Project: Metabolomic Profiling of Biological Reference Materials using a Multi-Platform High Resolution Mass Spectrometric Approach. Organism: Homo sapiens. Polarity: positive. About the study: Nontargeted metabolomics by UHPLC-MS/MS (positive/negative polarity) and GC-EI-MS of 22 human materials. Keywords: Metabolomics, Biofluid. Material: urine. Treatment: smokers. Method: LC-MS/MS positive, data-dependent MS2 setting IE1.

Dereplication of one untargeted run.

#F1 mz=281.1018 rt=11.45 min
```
81.0698/53 "C6H9+"
135.0804/102 "C9H11O+"
157.1016/42 "C12H13+"
161.0598/55 "C10H9O2+"
179.0702/781 "C10H11O3+"
195.1008/100 "C11H15O3+ loss of C3H2O3"
203.0701/70 "C12H11O3+ loss of C2H6O3"
221.0806/999 "C12H13O4+ loss of C2H4O2"
235.1439/84
239.0911/908 "C12H15O5+ loss of C2H2O"
245.1537/55
263.0904/75 "C14H15O5+ loss of H2O"
263.1640/52
281.1023/88 "precursor"
```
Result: Ion C14H17O6+, likely [M+H]+ of C14H16O6; structure open. (p = 0.83)

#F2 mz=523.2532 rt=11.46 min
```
141.0183/64 "C6H5O4+"
149.1327/56 "C11H17+"
159.0289/43 "C6H7O5+"
243.1736/59 "C17H23O+"
269.1898/51 "C19H25O+"
271.2051/58 "C19H27O+"
283.2054/44 "C20H27O+"
293.1898/80 "C21H25O+"
299.2007/131 "C20H27O2+"
311.2004/211 "C21H27O2+"
317.2105/147 "C20H29O3+"
329.2110/639 "C21H29O3+"
347.1851/43 "C20H27O5+"
347.2213/999 "C21H31O4+"
505.2404/54
```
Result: Composition C27H39O10+; not identified further. Likely class: Steroids and steroid derivatives. (p = 0.91)

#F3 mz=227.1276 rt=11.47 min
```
55.0545/86 "C4H7+"
67.0544/102 "C5H7+"
69.0699/82 "C5H9+"
81.0697/592 "C6H9+"
83.0854/110 "C6H11+"
85.0284/191 "C4H5O2+"
92.0802/83
93.0698/85 "C7H9+"
95.0852/121 "C7H11+"
99.0804/130 "C6H11O+"
107.0490/76 "C7H7O+"
107.0856/135 "C8H11+"
109.0644/124 "C7H9O+"
121.1011/230 "C9H13+"
127.0389/182 "C6H7O3+"
135.1163/101 "C10H15+ loss of C2H4O4"
139.1120/76 "C9H15O+ loss of C3H4O3"
145.1011/180 "C11H13+ loss of CH6O4"
149.0961/337 "C10H13O+ loss of C2H6O3"
157.1014/123
163.1116/210 "C11H15O+ loss of CH2O2 + H2O"
167.0705/387 "C9H11O3+ loss of C3H8O"
167.1067/245 "C10H15O2+ loss of C2H4O2"
171.1169/103
173.0959/93 "C12H13O+ loss of 3 H2O"
181.0998/73
181.1225/161 "C11H17O2+ loss of CH2O2"
184.0996/106
185.0678/132
185.1327/69
191.1066/252 "C12H15O2+ loss of 2 H2O"
209.0807/109
209.1165/999 "C12H17O3+ loss of H2O"
210.1846/701
213.0659/149
227.1255/201 "precursor"
```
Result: Composition C12H19O4+; not identified further. (p = 1.00)

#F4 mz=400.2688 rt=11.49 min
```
60.0810/43 "C3H10N+"
81.0698/13 "C6H9+"
85.0285/17 "C4H5O2+"
93.0699/12 "C7H9+"
95.0854/19 "C7H11+"
97.0648/40 "C6H9O+"
105.0699/22 "C8H9+"
119.0854/14 "C9H11+"
121.1012/37 "C9H13+"
133.1010/22 "C10H13+"
135.1171/15 "C10H15+"
144.1020/27 "C7H14NO2+"
145.0493/14 "C6H9O4+"
161.1324/209 "C12H17+"
179.1432/41 "C12H19O+"
185.1323/10 "C14H17+"
197.1535/125 "C12H21O2+"
203.1426/10 "C14H19O+"
221.1534/44 "C14H21O2+"
223.1306/9
224.1320/11
239.1643/30 "C14H23O3+"
341.1952/12 "C18H29O6+ loss of C3H9N"
400.2690/999 "precursor"
```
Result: Composition C21H38NO6+; not identified further. (p = 0.99)

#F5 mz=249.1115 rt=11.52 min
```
55.0545/126 "C4H7+"
81.0699/47 "C6H9+"
85.0284/838 "C4H5O2+"
133.1008/46 "C10H13+"
147.0805/175 "C10H11O+"
149.0961/81 "C10H13O+"
153.0546/396 "C8H9O3+ loss of C6H8O"
161.0956/85 "C11H13O+ loss of C3H4O3"
165.0546/159 "C9H9O3+ loss of C5H8O"
165.0909/140 "C10H13O2+ loss of C4H4O2"
185.0956/42 "C13H13O+ loss of CH2O2 + H2O"
189.0910/290 "C12H13O2+ loss of C2H4O2"
189.1634/62
193.0493/52 "C10H9O4+ loss of C4H8"
203.1066/243 "C13H15O2+ loss of CH2O2"
207.1015/999 "C12H15O3+ loss of C2H2O"
221.1171/116 "C13H17O3+ loss of CO"
231.1010/105 "C14H15O3+ loss of H2O"
231.1381/51
231.1741/46
249.1107/495 "precursor"
```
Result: Composition C14H17O4+; not identified further. (p = 1.00)

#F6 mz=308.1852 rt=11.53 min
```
60.0810/72 "C3H10N+"
85.0284/999 "C4H5O2+"
147.0804/317 "C10H11O+"
165.0909/245 "C10H13O2+"
249.1119/740 "C14H17O4+ loss of C3H9N"
308.1853/898 "precursor"
```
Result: Composition C17H26NO4+; not identified further. (p = 1.00)

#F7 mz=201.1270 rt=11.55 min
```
55.0545/13 "C4H7+"
57.0701/7 "C4H9+"
69.0701/6 "C5H9+"
81.0698/19 "C6H9+"
92.0774/6
93.0699/18 "C7H9+"
95.0853/19 "C7H11+"
105.0700/23 "C8H9+ loss of C6H8O"
107.0859/31 "C8H11+ loss of C6H6O"
114.0543/6
117.0701/34 "C9H9+ loss of C5H8O"
119.0855/25 "C9H11+ loss of C5H6O"
121.1011/18 "C9H13+ loss of C5H4O"
123.0549/18
129.0706/7 "C10H9+ loss of C4H8O"
131.0854/49 "C10H11+ loss of C4H6O"
133.1014/9 "C10H13+ loss of C4H4O"
137.0967/6 "C9H13O+ loss of C5H4"
141.0702/26 "C11H9+ loss of C3H8O"
143.0854/16 "C11H11+ loss of C3H6O"
145.0647/22 "C10H9O+ loss of C4H8"
145.1012/120 "C11H13+ loss of C3H4O"
147.0803/10 "C10H11O+ loss of C4H6"
150.1228/7
155.0863/17 "C12H11+ loss of C2H6O"
157.1006/16 "C12H13+ loss of C2H4O"
159.0801/47 "C11H11O+ loss of C3H6"
159.1169/90 "C12H15+ loss of C2H2O"
165.0918/6
173.0597/7
173.0959/18 "C12H13O+ loss of C2H4"
173.1324/25 "C13H17+ loss of CO"
183.0573/7
183.0809/6
183.1166/102 "C14H15+ loss of H2O"
201.1273/999 "precursor"
```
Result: Composition C14H17O+; not identified further. (p = 1.00)

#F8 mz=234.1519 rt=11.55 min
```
61.0109/194 "C2H5S+"
67.0544/46 "C5H7+"
81.0699/126 "C6H9+"
83.0488/56 "C5H7O+"
88.0217/47 "C3H6NS+"
92.0826/51
93.0698/56 "C7H9+"
97.0648/64 "C6H9O+"
97.1010/89 "C7H13+"
111.1166/75 "C8H15+"
112.9907/53
121.1011/153 "C9H13+"
139.1117/939 "C9H15O+ loss of C2H9NOS"
157.1223/198 "C9H17O2+ loss of C2H7NS"
168.8265/52
216.0657/54
216.1013/127
216.1466/53
217.1256/999 "C11H21O2S+ loss of NH3"
```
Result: Formula C11H23NO2S ([M+H]+), rings plus double bonds: 1. No structure assigned.

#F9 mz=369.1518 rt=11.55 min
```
85.0284/113 "C4H5O2+"
92.0774/58
92.0825/61
95.0856/83 "C7H11+"
109.1013/69 "C8H13+"
133.1012/87 "C10H13+"
135.1168/58 "C10H15+"
147.1169/143 "C11H15+"
149.1329/43 "C11H17+"
161.1324/104 "C12H17+"
175.1108/63 "C12H15O+"
175.1487/54 "C13H19+"
181.0109/53 "C6H6NaO5+"
193.1201/999 "C10H18NaO2+"
199.0217/202 "C6H8NaO6+"
369.1513/954 "precursor"
```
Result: Ion C16H26NaO8+, likely [M+Na]+ of C16H26O8; structure open. (p = 0.95)

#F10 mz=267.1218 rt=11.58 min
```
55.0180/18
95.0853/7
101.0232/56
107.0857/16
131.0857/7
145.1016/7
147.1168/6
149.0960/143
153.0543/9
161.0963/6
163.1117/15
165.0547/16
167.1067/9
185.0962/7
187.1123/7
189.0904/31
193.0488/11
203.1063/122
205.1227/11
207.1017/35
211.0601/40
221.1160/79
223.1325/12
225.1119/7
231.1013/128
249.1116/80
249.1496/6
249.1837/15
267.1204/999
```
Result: No annotation.

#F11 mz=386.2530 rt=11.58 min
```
60.0810/92 "C3H10N+"
81.0697/27 "C6H9+"
85.0283/224 "C4H5O2+"
95.0853/28 "C7H11+"
105.0699/14 "C8H9+"
119.0855/10 "C9H11+"
121.1011/12 "C9H13+"
133.1010/12 "C10H13+"
137.1325/24 "C10H17+"
144.1017/23 "C7H14NO2+"
147.1165/15 "C11H15+"
157.0496/9 "C7H9O4+"
161.1323/121 "C12H17+"
171.1165/12 "C13H15+"
179.1429/111 "C12H19O+"
189.1274/27 "C13H17O+"
197.1540/11 "C12H21O2+"
207.1376/45 "C13H19O2+"
243.1582/14 "C13H23O4+"
281.1746/60 "C16H25O4+"
309.1685/31 "C17H25O5+ loss of C3H11NO"
327.1799/41 "C17H27O6+ loss of C3H9N"
386.2530/999 "precursor"
```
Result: acylcarnitine; CAR 13:2;O2; C20H35NO6; [M+H]+.

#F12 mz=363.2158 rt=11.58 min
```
121.0645/49 "C8H9O+"
141.0183/44 "C6H5O4+"
145.1008/29 "C11H13+"
147.1167/39 "C11H15+"
159.1168/633 "C12H15+"
163.1118/248 "C11H15O+"
171.1160/38 "C13H15+"
186.0910/77
187.0723/30
187.0945/134
267.1734/93 "C19H23O+ loss of C2H8O4"
269.1892/39 "C19H25O+ loss of C2H6O4"
285.1845/100 "C19H25O2+ loss of C2H6O3"
297.1855/40 "C20H25O2+ loss of CH6O3"
309.1845/29 "C21H25O2+ loss of 3 H2O"
315.1942/52 "C20H27O3+ loss of CH4O2"
327.1953/62 "C21H27O3+ loss of 2 H2O"
345.2054/157 "C21H29O4+ loss of H2O"
363.2159/999 "precursor"
```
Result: Composition C21H31O5+; not identified further. Likely class: Steroids and steroid derivatives. (p = 1.00)

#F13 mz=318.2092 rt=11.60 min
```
67.0543/163 "C5H7+"
71.0491/130 "C4H7O+"
79.0542/64 "C6H7+"
81.0699/384 "C6H9+"
83.0852/106 "C6H11+"
85.0647/152 "C5H9O+"
93.0699/141 "C7H9+"
95.0854/420 "C7H11+"
97.0646/61 "C6H9O+"
105.0699/74 "C8H9+"
107.0855/188 "C8H11+"
109.1011/271 "C8H13+"
119.0855/96 "C9H11+"
121.1011/316 "C9H13+"
123.0803/100 "C8H11O+"
123.1166/154 "C9H15+"
131.0853/128 "C10H11+"
135.0804/68 "C9H11O+"
139.0753/73 "C8H11O2+"
145.1010/132 "C11H13+"
149.0965/100 "C10H13O+"
153.0908/83 "C9H13O2+"
159.1176/56 "C12H15+"
161.1325/193 "C12H17+"
163.1480/999 "C12H19+"
167.1064/61 "C10H15O2+"
177.1636/167 "C13H21+"
187.1481/744 "C14H19+"
205.1586/733 "C14H21O+"
223.1689/848 "C14H23O2+ loss of C2H9NOS"
241.1791/325 "C14H25O3+ loss of C2H7NS"
255.1410/222 "C14H23O2S+ loss of C2H9NO"
273.1516/210 "C14H25O3S+ loss of C2H7N"
283.1725/309 "C16H27O2S+ loss of H2O + NH3"
301.1831/576 "C16H29O3S+ loss of NH3"
318.2094/388 "precursor"
```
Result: Ion C16H32NO3S+, likely [M+NH4]+ of C16H28O3S; structure open. (p = 0.84)

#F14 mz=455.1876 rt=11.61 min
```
215.1040/45 "C12H16NaO2+"
279.0341/43 "C9H11O10+"
279.1562/999 "C14H24NaO4+"
279.1913/182
455.1812/123
```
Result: Composition C20H32NaO10+; not identified further. (p = 0.99)

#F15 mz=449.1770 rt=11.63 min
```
95.0856/47 "C7H11+"
131.0853/63 "C10H11+"
145.1008/101 "C11H13+"
159.1168/49 "C12H15+"
181.0106/77 "C6H6NaO5+"
187.1479/217 "C14H19+"
199.0212/880 "C6H8NaO6+"
217.0316/806 "C6H10NaO7+"
255.2100/361
272.1273/49
273.1456/999 "C15H22NaO3+"
449.1780/366 "precursor"
```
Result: Ion C21H30NaO9+, likely [M+Na]+ of C21H30O9; structure open. (p = 0.92)

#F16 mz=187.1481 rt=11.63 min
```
79.0541/13 "C6H7+"
81.0698/35 "C6H9+"
83.0855/21 "C6H11+"
88.0215/110
91.0541/9 "C7H7+ loss of C7H12"
93.0699/58 "C7H9+ loss of C7H10"
95.0854/45 "C7H11+ loss of C7H8"
105.0699/52 "C8H9+ loss of C6H10"
107.0853/36 "C8H11+ loss of C6H8"
117.0698/22 "C9H9+ loss of C5H10"
119.0855/29 "C9H11+ loss of C5H8"
131.0855/196 "C10H11+ loss of C4H8"
133.1012/15 "C10H13+ loss of C4H6"
143.0851/10 "C11H11+ loss of C3H8"
145.1011/201 "C11H13+ loss of C3H6"
159.0807/14
159.1168/97 "C12H15+ loss of C2H4"
187.1480/999 "precursor"
```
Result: Composition C14H19+; not identified further. (p = 1.00)

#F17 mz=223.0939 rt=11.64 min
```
57.0701/78 "C4H9+"
67.0543/200 "C5H7+"
69.0698/60 "C5H9+"
71.0855/620 "C5H11+"
79.0541/153 "C6H7+"
81.0698/265 "C6H9+"
85.1011/320 "C6H13+"
93.0698/342 "C7H9+"
95.0854/336 "C7H11+"
97.0647/64 "C6H9O+"
99.0804/999 "C6H11O+"
105.0700/62 "C8H9+"
107.0854/377 "C8H11+"
109.0647/102 "C7H9O+"
109.1011/315 "C8H13+"
113.0960/560 "C7H13O+"
119.0855/63 "C9H11+"
121.0648/83 "C8H9O+"
121.1011/405 "C9H13+"
123.1166/127
131.0855/135 "C10H11+ loss of H5NaO4"
135.0804/300 "C9H11O+ loss of CH5NaO3"
135.1165/63
139.0755/72 "C8H11O2+ loss of C2H5NaO2"
139.1117/170 "C9H15O+ loss of CHNaO3"
145.1011/116
149.0960/307 "C10H13O+ loss of H3NaO3"
153.0910/136 "C9H13O2+ loss of CH3NaO2"
161.1322/64
163.1115/84
163.1479/522
167.1065/101
177.1637/176
187.1480/345
205.1585/899
223.0953/147 "precursor"
```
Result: Composition C10H16NaO4+; not identified further. This ion alone may not settle the call. (p = 0.93)

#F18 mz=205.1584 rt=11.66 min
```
79.0542/25 "C6H7+"
81.0698/31 "C6H9+"
91.0538/27 "C7H7+"
93.0699/33 "C7H9+"
95.0853/42 "C7H11+"
105.0699/30 "C8H9+"
107.0490/14 "C7H7O+ loss of C7H14"
107.0854/46 "C8H11+ loss of C6H10O"
109.1010/19 "C8H13+ loss of C6H8O"
117.0697/32 "C9H9+ loss of C5H12O"
119.0850/34 "C9H11+ loss of C5H10O"
121.0645/15 "C8H9O+ loss of C6H12"
121.1012/67 "C9H13+ loss of C5H8O"
131.0856/62 "C10H11+ loss of C4H10O"
133.1009/27 "C10H13+ loss of C4H8O"
135.0804/78 "C9H11O+ loss of C5H10"
135.1168/23 "C10H15+ loss of C4H6O"
137.0597/16
145.1010/78 "C11H13+ loss of C3H8O"
147.0805/16 "C10H11O+ loss of C4H10"
147.1169/34 "C11H15+ loss of C3H6O"
149.0236/35
149.0600/17
149.0960/116 "C10H13O+ loss of C4H8"
159.0802/25
159.1166/88 "C12H15+ loss of C2H6O"
161.1326/47 "C12H17+ loss of C2H4O"
163.0752/85
163.1481/13 "C12H19+ loss of C2H2O"
177.0907/16
177.1273/15 "C12H17O+ loss of C2H4"
177.1637/21 "C13H21+ loss of CO"
187.0749/15
187.1117/23
187.1480/210 "C14H19+ loss of H2O"
205.1585/999 "precursor"
```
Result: Composition C14H21O+; not identified further. (p = 1.00) Co-elutes with F13, which gives this ion as a fragment: possibly formed in the source.
